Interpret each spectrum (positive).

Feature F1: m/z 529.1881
[529.1840, 23] [C24H33O13+ (precursor)] [467.1536, 21] [C22H27O11+ loss of C2H6O2] [423.1277, 86] [C20H23O10+ loss of C4H10O3] [379.1014, 100] [C18H19O9+ loss of C6H14O4] [335.0754, 26] [C16H15O8+ loss of C8H18O5] [325.1241, 5] [281.1014, 100] [C14H17O6+] [255.0856, 10] [C12H15O6+] [237.0752, 13] [C12H13O5+] [231.0856, 33] [C10H15O6+] [193.0492, 58] [C10H9O4+] [182.1538, 5] [149.0232, 11] [C8H5O3+] [143.0338, 9] [C6H7O4+] [99.0437, 8] [C5H7O2+].
ID: Best ion formula, uncertain: C24H33O13+. Retention 9.9 min.

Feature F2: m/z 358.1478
[283.0806, 75] [C13H15O7+ loss of C3H9NO] [251.0909, 60] [C13H15O5+ loss of C3H9NO3] [225.0752, 8] [C11H13O5+ loss of C5H11NO3] [207.0647, 100] [C11H11O4+ loss of C5H13NO4] [193.0491, 25] [C10H9O4+ loss of C6H15NO4] [163.0387, 37] [C9H7O3+ loss of C7H17NO5] [149.0229, 7] [C8H5O3+] [117.0543, 56] [C5H9O3+].
ID: Ion C16H24NO8+, likely [M+NH4]+ of C16H20O8; structure open. Likely class: Benzene and substituted derivatives. Retention 10.0 min.

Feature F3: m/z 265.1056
[265.1060, 60] [C14H17O5+ (precursor)] [225.0752, 7] [C11H13O5+ loss of C3H4] [207.0647, 100] [C11H11O4+ loss of C3H6O] [189.0543, 16] [C11H9O3+ loss of C3H8O2] [163.0387, 7] [C9H7O3+ loss of C5H10O2] [149.0230, 27] [C8H5O3+ loss of C6H12O2].
ID: Ion formula C14H17O5+; adduct and structure open. Retention 10.2 min.

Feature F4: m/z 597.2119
[597.2144, 100] [C26H38NaO14+ (precursor)] [491.1480, 2] [481.1301, 12] [C20H26NaO12+ loss of C6H12O2] [463.1620, 8] [435.1254, 1] [C19H24NaO10+ loss of C7H14O4] [431.1885, 1] [419.1654, 3] [C20H28NaO8+ loss of C6H10O6] [393.1511, 28] [C18H26NaO8+] [375.1399, 5] [C18H24NaO7+] [343.1353, 7] [C14H24NaO8+] [333.1145, 13] [C12H22NaO9+] [245.0624, 30] [C8H14NaO7+] [227.0514, 1] [C8H12NaO6+] [199.0573, 3] [C7H12NaO5+] [193.0493, 1] [C10H9O4+].
ID: Ion C26H38NaO14+, likely [M+Na]+ of C26H38O14; structure open. Retention 10.3 min.

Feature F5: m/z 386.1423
[323.1118, 4] [C16H19O7+ loss of CH5NO2] [322.2003, 19] [269.0646, 100] [C12H13O7+ loss of C5H11NO2] [267.0855, 20] [C13H15O6+ loss of C4H9NO3] [249.0749, 30] [C13H13O5+ loss of C4H11NO4] [193.0490, 10] [C10H9O4+ loss of C7H15NO5] [149.0228, 21] [C8H5O3+].
ID: Ion C17H24NO9+, likely [M+NH4]+ of C17H20O9; structure open. Likely class: Benzene and substituted derivatives. Retention 10.4 min.

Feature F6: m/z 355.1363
[337.1838, 7] [337.1253, 6] [309.1844, 6] [295.1101, 5] [279.1170, 6] [279.0857, 11] [C14H15O6+ loss of C3H8O2] [269.0647, 100] [C12H13O7+ loss of C5H10O] [265.0704, 7] [C13H13O6+ loss of C4H10O2] [253.1060, 83] [C13H17O5+ loss of C4H6O3] [221.0438, 24] [C11H9O5+ loss of C6H14O3] [217.0851, 6] [C13H13O3+ loss of C4H10O5] [207.0645, 6] [C11H11O4+ loss of C6H12O4] [193.0488, 41] [C10H9O4+ loss of C7H14O4] [167.0333, 17] [C8H7O4+ loss of C9H16O4] [163.0383, 10] [C9H7O3+ loss of C8H16O5] [149.0229, 77] [C8H5O3+] [117.0547, 5] [C5H9O3+] [103.0385, 18] [C4H7O3+].
ID: Ion C17H23O8+, likely [M+H]+ of C17H22O8; structure open. Likely class: Benzene and substituted derivatives. Retention 10.6 min.

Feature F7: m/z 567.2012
[567.2020, 100] [C25H36NaO13+ (precursor)] [535.1764, 1] [C24H32NaO12+ loss of CH4O] [509.1603, 1] [C22H30NaO12+ loss of C3H6O] [479.1537, 1] [C23H27O11+ loss of C2H9NaO2] [461.1459, 1] [435.1243, 1] [C19H24NaO10+ loss of C6H12O3] [434.1482, 2] [433.1450, 15] [C20H26NaO9+ loss of C5H10O4] [393.1499, 2] [C18H26NaO8+ loss of C7H10O5] [365.1207, 1] [363.1397, 7] [C17H24NaO7+] [324.1533, 1] [323.1474, 9] [C17H23O6+] [313.1256, 1] [C13H22NaO7+] [303.1038, 1] [C11H20NaO8+] [255.0851, 1] [C12H15O6+] [245.0625, 3] [C8H14NaO7+] [227.0521, 2] [C8H12NaO6+] [217.0852, 1] [C13H13O3+] [199.0573, 1] [C7H12NaO5+] [193.0489, 2] [C10H9O4+] [149.0235, 1] [C8H5O3+] [129.0528, 1].
ID: Ion C25H36NaO13+, likely [M+Na]+ of C25H36O13; structure open. Retention 10.7 min.

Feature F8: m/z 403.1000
[385.1620, 5] [385.0910, 5] [C20H17O8+ loss of H2O] [367.2268, 4] [341.0648, 22] [C18H13O7+ loss of C2H6O2] [193.0489, 100] [C10H9O4+] [149.0229, 66] [C8H5O3+].
ID: Ion C20H19O9+, likely [M+H]+ of C20H18O9; structure open. Retention 10.8 min.
Possible structures for C20H18O9 [M+H]+ (probability): O=C(O)c1ccc(C(=O)OCCOC(=O)c2ccc(C(=O)OCCO)cc2)cc1, p=25% | O=C(O)c1ccccc1C(=O)OCCOCCOC(=O)c1ccccc1C(=O)O, p=5% | O=C(O)c1ccccc1C(=O)OCCOC(=O)c1ccccc1C(=O)OCCO (in silico), p=3% | not listed, p=67%

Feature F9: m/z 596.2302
[578.1982, 5] [473.1481, 6] [281.1016, 22] [C14H17O6+] [237.0753, 17] [C12H13O5+] [193.0488, 36] [C10H9O4+] [149.0227, 100] [C8H5O3+] [143.0337, 4] [C6H7O4+] [133.0857, 7] [C6H13O3+] [89.0592, 26] [C4H9O2+].
ID: Ion C28H38NO13+, likely [M+NH4]+ of C28H34O13; structure open. Retention 11.0 min.
Possible structures for C28H34O13 [M+NH4]+ (probability): O=C(OCCOCCO)c1ccccc1C(=O)OCCOCCOC(=O)c1ccccc1C(=O)OCCOCCO, p=27% | not listed, p=73%

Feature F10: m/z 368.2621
[189.1116, 9] [C9H17O4+ loss of C8H21NO3] [171.1010, 27] [C9H15O3+ loss of C8H23NO4] [163.1323, 6] [C8H19O3+] [159.1010, 7] [C8H15O3+] [119.0698, 10] [C5H11O3+] [115.0749, 30] [C6H11O2+] [113.0592, 7] [C6H9O2+] [107.0697, 17] [C4H11O3+] [103.0748, 100] [C5H11O2+] [89.0592, 5] [C4H9O2+] [87.0436, 11] [C4H7O2+] [71.0487, 8] [C4H7O+] [59.0488, 11] [C3H7O+].
ID: Ion C17H38NO7+, likely [M+NH4]+ of C17H34O7; structure open. Likely class: Organooxygen compounds. Retention 11.2 min.

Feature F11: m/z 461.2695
[461.2703, 100] [C21H42NaO9+ (precursor)] [389.2496, 35] [C18H38NaO7+ loss of C3H4O2] [375.0674, 7] [194.0524, 2] [193.0490, 3] [C10H9O4+].
ID: Ion C21H42NaO9+, likely [M+Na]+ of C21H42O9; structure open. Likely class: Carboxylic acids and derivatives. Retention 11.3 min.
Possible structures for C21H42O9 [M+Na]+ (probability): CCCCCCOCCOCCOCCOCCOCCOCCOCCC(=O)O, p=46% | CC(O)COC(C)COC(C)COC(C)COC(C)COC(C)COCCC(=O)O, p=3% | not listed, p=51%

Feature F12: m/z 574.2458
[423.1262, 6] [393.1162, 11] [379.1022, 4] [309.1342, 8] [295.1165, 100] [C15H19O6+] [281.1008, 23] [C14H17O6+] [255.0853, 9] [C12H15O6+] [251.0902, 7] [C13H15O5+] [237.0743, 6] [C12H13O5+] [233.0800, 5] [C13H13O4+] [193.0488, 29] [C10H9O4+] [189.0545, 5] [C11H9O3+] [149.0227, 4] [C8H5O3+] [117.0541, 9] [C5H9O3+] [89.0592, 6] [C4H9O2+].
ID: Ion C26H40NO13+, likely [M+NH4]+ of C26H36O13; structure open. Retention 11.4 min.

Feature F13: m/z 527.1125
[527.1149, 100] [C24H24NaO12+ (precursor)] [508.3455, 1] [469.1083, 20] [C22H22NaO10+ loss of C2H2O2] [413.9904, 1] [375.7680, 1] [369.2101, 1] [347.3692, 1] [266.1131, 1] [251.0916, 1] [251.0539, 5] [C12H11O6+] [235.0973, 1] [234.1125, 2] [225.0752, 1] [C11H13O5+] [207.0656, 1] [207.0269, 1] [193.0492, 4] [C10H9O4+] [182.1533, 5] [149.0234, 1] [C8H5O3+] [97.0649, 1] [C6H9O+] [80.8797, 1] [73.9963, 1] [70.9616, 1].
ID: Ion C24H24NaO12+, likely [M+Na]+ of C24H24O12; structure open. This ion alone may not settle the call. Retention 11.5 min.

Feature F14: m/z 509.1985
[423.1272, 5] [C20H23O10+ loss of C5H10O] [379.1013, 15] [C18H19O9+ loss of C7H14O2] [281.1011, 100] [C14H17O6+] [261.1114, 7] [C15H17O4+] [255.0855, 22] [C12H15O6+] [237.0751, 13] [C12H13O5+] [193.0490, 75] [C10H9O4+] [149.0229, 11] [C8H5O3+] [69.0695, 6] [C5H9+].
ID: Ion formula C25H33O11+; adduct and structure open. Retention 11.8 min.

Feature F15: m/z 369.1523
[369.1556, 10] [C18H25O8+ (precursor)] [185.0802, 100] [C9H13O4+ loss of C9H12O4] [117.0178, 8] [C4H5O4+] [99.0072, 38] [C4H3O3+] [87.0798, 5] [C5H11O+] [69.0695, 50] [C5H9+].
ID: Ion formula C18H25O8+; adduct and structure open. Retention 11.9 min.

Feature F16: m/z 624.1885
[429.1166, 19] [C22H21O9+ loss of C6H13NO6] [403.1011, 22] [C20H19O9+] [385.0906, 87] [C20H17O8+] [341.0645, 19] [C18H13O7+] [295.0803, 100] [C14H15O7+] [269.0648, 8] [C12H13O7+] [193.0487, 9] [C10H9O4+] [149.0229, 37] [C8H5O3+].
ID: Ion C28H34NO15+, likely [M+NH4]+ of C28H30O15; structure open. Retention 12.0 min.

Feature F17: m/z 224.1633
[224.1637, 100] [C13H22NO2+ (precursor)] [206.1532, 35] [C13H20NO+ loss of H2O] [164.1062, 3] [C10H14NO+ loss of C3H8O].
ID: Ion C13H22NO2+, likely [M+H]+ of C13H21NO2; structure open. Retention 12.1 min.

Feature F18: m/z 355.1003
[283.0805, 33] [C13H15O7+ loss of C3H4O2] [265.0699, 57] [C13H13O6+ loss of C3H6O3] [221.0438, 100] [C11H9O5+ loss of C5H10O4] [207.0646, 31] [C11H11O4+ loss of C5H8O5] [163.0386, 94] [C9H7O3+ loss of C7H12O6] [149.0229, 11] [C8H5O3+] [117.0542, 29] [C5H9O3+].
ID: Ion formula C16H19O9+; adduct and structure open. Retention 12.1 min.

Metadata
Source given for the study: environmental samples
Acquired on: LTQ Orbitrap Elite
Sample: material: bulk seawater dissolved organic matter; extract: solid phase extraction, PPL 200 mg
Title: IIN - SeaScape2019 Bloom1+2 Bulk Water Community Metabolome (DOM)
